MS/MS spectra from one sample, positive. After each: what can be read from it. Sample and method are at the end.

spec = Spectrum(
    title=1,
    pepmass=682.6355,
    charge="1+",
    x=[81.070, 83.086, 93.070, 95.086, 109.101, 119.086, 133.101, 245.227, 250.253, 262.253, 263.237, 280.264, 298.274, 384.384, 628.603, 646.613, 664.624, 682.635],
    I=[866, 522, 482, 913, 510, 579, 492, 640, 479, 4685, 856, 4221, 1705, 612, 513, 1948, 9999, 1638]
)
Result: Composition C42H84NO5+; not identified further. (p = 1.00). Retention 6.8 min. Collision energy 30.
Assigned peaks: m/z 81.070 C6H9+; m/z 83.086 C6H11+; m/z 93.070 C7H9+; m/z 95.086 C7H11+; m/z 109.101 C8H13+; m/z 119.086 C9H11+; m/z 133.101 C10H13+; m/z 245.227 C18H29+; m/z 250.253 C17H32N+; m/z 262.253 C18H32N+; m/z 263.237 C18H31O+; m/z 280.264 C18H34NO+; m/z 298.274 C18H36NO2+; m/z 384.384 C24H50NO2+; m/z 628.603 C42H78NO2+ (3 H2O lost); m/z 646.613 C42H80NO3+ (2 H2O lost); m/z 664.624 C42H82NO4+ (H2O lost); m/z 682.635 C42H84NO5+ (precursor)

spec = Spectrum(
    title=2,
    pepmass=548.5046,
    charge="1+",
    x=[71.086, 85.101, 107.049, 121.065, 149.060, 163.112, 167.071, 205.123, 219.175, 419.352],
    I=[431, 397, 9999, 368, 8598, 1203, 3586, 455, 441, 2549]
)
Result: Composition C35H66NO3+; not identified further. Likely class: Fatty Acyls. (p = 0.99). Retention 6.8 min. Collision energy 30.
Assigned peaks: m/z 71.086 C5H11+; m/z 107.049 C7H7O+; m/z 149.060 C9H9O2+; m/z 163.112 C11H15O+; m/z 167.071 C9H11O3+; m/z 205.123 C13H17O2+; m/z 219.175 C15H23O+; m/z 419.352 C27H47O3+

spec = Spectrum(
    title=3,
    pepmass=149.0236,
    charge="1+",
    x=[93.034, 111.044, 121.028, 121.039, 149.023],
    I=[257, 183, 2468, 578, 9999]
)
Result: Composition C8H5O3+; not identified further. (p = 1.00). Retention 6.8 min. Collision energy 30.
Assigned peaks: m/z 93.034 C6H5O+ (C2O2 lost); m/z 121.028 C7H5O2+ (CO lost); m/z 149.023 C8H5O3+ (precursor)

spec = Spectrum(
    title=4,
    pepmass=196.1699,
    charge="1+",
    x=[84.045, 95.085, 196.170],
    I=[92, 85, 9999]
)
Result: Composition C12H22NO+; not identified further. (p = 0.99). Retention 6.8 min. Collision energy 30.
Assigned peaks: m/z 84.045 C4H6NO+; m/z 95.085 C7H11+; m/z 196.170 C12H22NO+ (precursor)

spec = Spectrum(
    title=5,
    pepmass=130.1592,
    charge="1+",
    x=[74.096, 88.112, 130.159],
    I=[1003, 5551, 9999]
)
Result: Composition C8H20N+; not identified further. (p = 1.00). Retention 6.8 min. Collision energy 30.
Assigned peaks: m/z 74.096 C4H12N+ (C4H8 lost); m/z 88.112 C5H14N+ (C3H6 lost); m/z 130.159 C8H20N+ (precursor)

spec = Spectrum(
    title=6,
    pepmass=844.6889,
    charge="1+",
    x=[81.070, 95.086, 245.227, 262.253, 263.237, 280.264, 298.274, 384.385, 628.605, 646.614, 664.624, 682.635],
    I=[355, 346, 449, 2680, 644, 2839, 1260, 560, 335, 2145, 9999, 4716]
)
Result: Likely formula C48H93NO10 ([M+H]+, ion C48H94NO10+). (p = 0.98). Retention 6.8 min. Collision energy 30.
Assigned peaks: m/z 245.227 C18H29+; m/z 262.253 C18H32N+; m/z 263.237 C18H31O+; m/z 280.264 C18H34NO+; m/z 298.274 C18H36NO2+; m/z 384.385 C24H50NO2+; m/z 646.614 C42H80NO3+; m/z 664.624 C42H82NO4+; m/z 682.635 C42H84NO5+

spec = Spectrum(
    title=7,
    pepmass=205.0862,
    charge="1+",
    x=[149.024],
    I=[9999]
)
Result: Composition C12H13O3+; not identified further. Possibly formed in the source. (p = 0.97). Retention 6.8 min. Collision energy 30.
Assigned peaks: m/z 149.024 C8H5O3+ (C4H8 lost)

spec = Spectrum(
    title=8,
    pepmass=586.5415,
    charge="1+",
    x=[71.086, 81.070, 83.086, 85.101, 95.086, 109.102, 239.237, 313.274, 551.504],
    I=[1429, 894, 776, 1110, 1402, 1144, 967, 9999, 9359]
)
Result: [M+NH4]+ of DG 16:0_16:0, C35H68O5 (rule-based lipid annotation). Retention 6.8 min. Collision energy 30.
Assigned peaks: m/z 71.086 C5H11+; m/z 81.070 C6H9+; m/z 83.086 C6H11+; m/z 85.101 C6H13+; m/z 95.086 C7H11+; m/z 109.102 C8H13+; m/z 239.237 C16H31O+; m/z 313.274 C19H37O3+; m/z 551.504 C35H67O4+ (H2O + NH3 lost)

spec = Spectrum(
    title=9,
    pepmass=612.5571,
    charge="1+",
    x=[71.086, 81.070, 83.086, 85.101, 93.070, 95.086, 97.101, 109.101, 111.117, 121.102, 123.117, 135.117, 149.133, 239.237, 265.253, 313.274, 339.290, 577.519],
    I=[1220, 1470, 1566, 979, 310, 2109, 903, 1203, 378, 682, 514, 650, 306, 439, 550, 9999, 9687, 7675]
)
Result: Lipid: DG 16:0_18:1 (C37H70O5, [M+NH4]+). Retention 6.8 min. Collision energy 30.
Assigned peaks: m/z 71.086 C5H11+; m/z 81.070 C6H9+; m/z 83.086 C6H11+; m/z 85.101 C6H13+; m/z 95.086 C7H11+; m/z 97.101 C7H13+; m/z 109.101 C8H13+; m/z 121.102 C9H13+; m/z 123.117 C9H15+; m/z 135.117 C10H15+; m/z 239.237 C16H31O+; m/z 265.253 C18H33O+; m/z 313.274 C19H37O3+; m/z 339.290 C21H39O3+; m/z 577.519 C37H69O4+ (H2O + NH3 lost)

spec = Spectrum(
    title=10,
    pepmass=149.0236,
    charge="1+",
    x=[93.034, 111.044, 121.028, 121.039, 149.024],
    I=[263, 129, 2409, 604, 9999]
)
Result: Composition C8H5O3+; not identified further. (p = 1.00). Retention 6.8 min. Collision energy 30.
Assigned peaks: m/z 93.034 C6H5O+ (C2O2 lost); m/z 121.028 C7H5O2+ (CO lost); m/z 149.024 C8H5O3+ (precursor)

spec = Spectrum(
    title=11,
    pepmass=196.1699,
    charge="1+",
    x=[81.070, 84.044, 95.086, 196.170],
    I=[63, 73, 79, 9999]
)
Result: Composition C12H22NO+; not identified further. (p = 1.00). Retention 6.8 min. Collision energy 30.
Assigned peaks: m/z 81.070 C6H9+; m/z 84.044 C4H6NO+; m/z 95.086 C7H11+; m/z 196.170 C12H22NO+ (precursor)

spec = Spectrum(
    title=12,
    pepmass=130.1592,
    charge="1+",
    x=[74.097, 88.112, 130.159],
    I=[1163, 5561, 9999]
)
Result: Composition C8H20N+; not identified further. (p = 1.00). Retention 6.8 min. Collision energy 30.
Assigned peaks: m/z 74.097 C4H12N+ (C4H8 lost); m/z 88.112 C5H14N+ (C3H6 lost); m/z 130.159 C8H20N+ (precursor)

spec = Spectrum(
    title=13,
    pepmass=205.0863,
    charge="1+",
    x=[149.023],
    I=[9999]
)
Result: Composition C12H13O3+; not identified further. Possibly formed in the source. (p = 1.00). Retention 6.8 min. Collision energy 30.
Assigned peaks: m/z 149.023 C8H5O3+ (C4H8 lost)

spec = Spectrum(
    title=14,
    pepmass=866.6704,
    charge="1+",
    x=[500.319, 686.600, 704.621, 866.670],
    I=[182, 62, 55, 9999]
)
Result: Likely formula C48H93NO10 ([M+Na]+, ion C48H93NNaO10+). Likely class: Sphingolipids. (p = 0.97). Retention 6.8 min. Collision energy 30.
Assigned peaks: m/z 500.319 C24H47NNaO8+; m/z 704.621 C44H82NO5+; m/z 866.670 C48H93NNaO10+ (precursor)

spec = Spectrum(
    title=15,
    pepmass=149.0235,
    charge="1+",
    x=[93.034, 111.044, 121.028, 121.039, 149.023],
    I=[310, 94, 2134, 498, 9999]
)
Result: Composition C8H5O3+; not identified further. (p = 1.00). Retention 6.9 min. Collision energy 30.
Assigned peaks: m/z 93.034 C6H5O+ (C2O2 lost); m/z 121.028 C7H5O2+ (CO lost); m/z 149.023 C8H5O3+ (precursor)

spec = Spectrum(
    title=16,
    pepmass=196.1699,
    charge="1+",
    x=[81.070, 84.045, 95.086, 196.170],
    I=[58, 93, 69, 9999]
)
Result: Composition C12H22NO+; not identified further. (p = 1.00). Retention 6.9 min. Collision energy 30.
Assigned peaks: m/z 81.070 C6H9+; m/z 84.045 C4H6NO+; m/z 95.086 C7H11+; m/z 196.170 C12H22NO+ (precursor)

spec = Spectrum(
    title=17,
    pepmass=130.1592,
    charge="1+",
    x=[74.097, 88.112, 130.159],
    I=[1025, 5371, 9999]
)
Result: Composition C8H20N+; not identified further. (p = 1.00). Retention 6.9 min. Collision energy 30.
Assigned peaks: m/z 74.097 C4H12N+ (C4H8 lost); m/z 88.112 C5H14N+ (C3H6 lost); m/z 130.159 C8H20N+ (precursor)

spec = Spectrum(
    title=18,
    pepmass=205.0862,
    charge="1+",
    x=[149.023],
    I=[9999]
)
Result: Composition C12H13O3+; not identified further. Possibly formed in the source. (p = 0.98). Retention 6.9 min. Collision energy 30.
Assigned peaks: m/z 149.023 C8H5O3+ (C4H8 lost)

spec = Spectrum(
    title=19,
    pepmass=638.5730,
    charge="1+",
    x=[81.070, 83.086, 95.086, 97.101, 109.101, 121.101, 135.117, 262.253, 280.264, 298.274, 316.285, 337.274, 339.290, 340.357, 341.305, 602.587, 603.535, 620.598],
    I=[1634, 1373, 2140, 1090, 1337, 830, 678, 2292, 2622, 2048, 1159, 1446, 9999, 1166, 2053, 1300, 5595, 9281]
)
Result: Composition C39H76NO5+; not identified further. (p = 1.00). Retention 6.9 min. Collision energy 30.
Assigned peaks: m/z 81.070 C6H9+; m/z 83.086 C6H11+; m/z 95.086 C7H11+; m/z 97.101 C7H13+; m/z 109.101 C8H13+; m/z 121.101 C9H13+; m/z 135.117 C10H15+; m/z 262.253 C18H32N+; m/z 280.264 C18H34NO+; m/z 298.274 C18H36NO2+; m/z 316.285 C18H38NO3+; m/z 337.274 C21H37O3+; m/z 339.290 C21H39O3+; m/z 340.357 C22H46NO+; m/z 341.305 C21H41O3+; m/z 603.535 C39H71O4+ (H2O + NH3 lost)

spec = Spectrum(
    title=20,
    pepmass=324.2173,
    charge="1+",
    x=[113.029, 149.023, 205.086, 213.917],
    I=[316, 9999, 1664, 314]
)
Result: Composition C18H30NO4+; not identified further. Likely class: Benzene and substituted derivatives. (p = 0.97). Retention 6.9 min. Collision energy 30.
Assigned peaks: m/z 149.023 C8H5O3+

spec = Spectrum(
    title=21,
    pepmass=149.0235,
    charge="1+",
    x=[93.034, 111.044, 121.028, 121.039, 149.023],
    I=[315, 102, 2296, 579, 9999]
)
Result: Composition C8H5O3+; not identified further. (p = 1.00). Retention 6.9 min. Collision energy 30.
Assigned peaks: m/z 93.034 C6H5O+ (C2O2 lost); m/z 121.028 C7H5O2+ (CO lost); m/z 149.023 C8H5O3+ (precursor)

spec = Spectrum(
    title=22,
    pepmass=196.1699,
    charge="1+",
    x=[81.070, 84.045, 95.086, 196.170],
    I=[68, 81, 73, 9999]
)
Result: Composition C12H22NO+; not identified further. (p = 1.00). Retention 6.9 min. Collision energy 30.
Assigned peaks: m/z 81.070 C6H9+; m/z 84.045 C4H6NO+; m/z 95.086 C7H11+; m/z 196.170 C12H22NO+ (precursor)

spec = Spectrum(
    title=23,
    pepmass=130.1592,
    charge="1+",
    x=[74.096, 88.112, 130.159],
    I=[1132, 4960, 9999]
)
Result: Composition C8H20N+; not identified further. (p = 1.00). Retention 6.9 min. Collision energy 30.
Assigned peaks: m/z 74.096 C4H12N+ (C4H8 lost); m/z 88.112 C5H14N+ (C3H6 lost); m/z 130.159 C8H20N+ (precursor)

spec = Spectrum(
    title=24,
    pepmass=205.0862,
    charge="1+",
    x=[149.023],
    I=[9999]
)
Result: Composition C12H13O3+; not identified further. (p = 1.00). Retention 6.9 min. Collision energy 30.
Assigned peaks: m/z 149.023 C8H5O3+ (C4H8 lost)

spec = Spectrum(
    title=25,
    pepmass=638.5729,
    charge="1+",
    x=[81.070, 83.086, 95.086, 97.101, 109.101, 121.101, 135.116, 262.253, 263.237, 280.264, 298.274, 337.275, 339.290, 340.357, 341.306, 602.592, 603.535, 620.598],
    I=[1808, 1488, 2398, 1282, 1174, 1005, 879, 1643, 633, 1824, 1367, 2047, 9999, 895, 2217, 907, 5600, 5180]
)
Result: DG 18:1_18:1, C39H72O5, [M+NH4]+; diacylglycerol by its class-specific fragments. Retention 6.9 min. Collision energy 30.
Assigned peaks: m/z 81.070 C6H9+; m/z 83.086 C6H11+; m/z 95.086 C7H11+; m/z 97.101 C7H13+; m/z 109.101 C8H13+; m/z 121.101 C9H13+; m/z 135.116 C10H15+; m/z 262.253 C18H32N+; m/z 263.237 C18H31O+; m/z 280.264 C18H34NO+; m/z 298.274 C18H36NO2+; m/z 337.275 C21H37O3+; m/z 339.290 C21H39O3+; m/z 341.306 C21H41O3+; m/z 603.535 C39H71O4+ (H2O + NH3 lost)

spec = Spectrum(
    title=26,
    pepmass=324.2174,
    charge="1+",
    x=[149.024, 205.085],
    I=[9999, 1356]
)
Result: Composition C18H30NO4+; not identified further. (p = 0.92). Retention 6.9 min. Collision energy 30.
Possible structures for C18H26O4 [M+NH4]+ (probability): Dipentyl phthalate, CCCCCOC(=O)c1ccccc1C(=O)OCCCCC: 0.11; not listed: 0.89
Assigned peaks: m/z 149.024 C8H5O3+

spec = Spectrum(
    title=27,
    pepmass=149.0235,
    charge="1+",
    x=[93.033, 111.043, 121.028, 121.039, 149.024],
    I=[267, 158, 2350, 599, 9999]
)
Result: Composition C8H5O3+; not identified further. (p = 1.00). Retention 7.0 min. Collision energy 30.
Assigned peaks: m/z 93.033 C6H5O+ (C2O2 lost); m/z 121.028 C7H5O2+ (CO lost); m/z 149.024 C8H5O3+ (precursor)

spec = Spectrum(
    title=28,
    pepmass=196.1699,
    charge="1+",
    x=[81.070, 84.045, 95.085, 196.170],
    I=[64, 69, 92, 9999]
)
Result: Composition C12H22NO+; not identified further. (p = 1.00). Retention 7.0 min. Collision energy 30.
Assigned peaks: m/z 81.070 C6H9+; m/z 84.045 C4H6NO+; m/z 95.085 C7H11+; m/z 196.170 C12H22NO+ (precursor)

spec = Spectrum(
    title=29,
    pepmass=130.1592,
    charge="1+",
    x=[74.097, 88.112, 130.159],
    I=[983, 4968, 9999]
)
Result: Composition C8H20N+; not identified further. Likely class: Organonitrogen compounds. (p = 1.00). Retention 7.0 min. Collision energy 30.
Assigned peaks: m/z 74.097 C4H12N+ (C4H8 lost); m/z 88.112 C5H14N+ (C3H6 lost); m/z 130.159 C8H20N+ (precursor)

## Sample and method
Organism or sample type: Arabidopsis thaliana
MS platform: Thermo Q Exactive HF hybrid Orbitrap
Method: lipidomics, CSH C18, positive mode
Material: plant tissue
Dataset: Arabidopsis Nit1 knockout metabolomics
Repository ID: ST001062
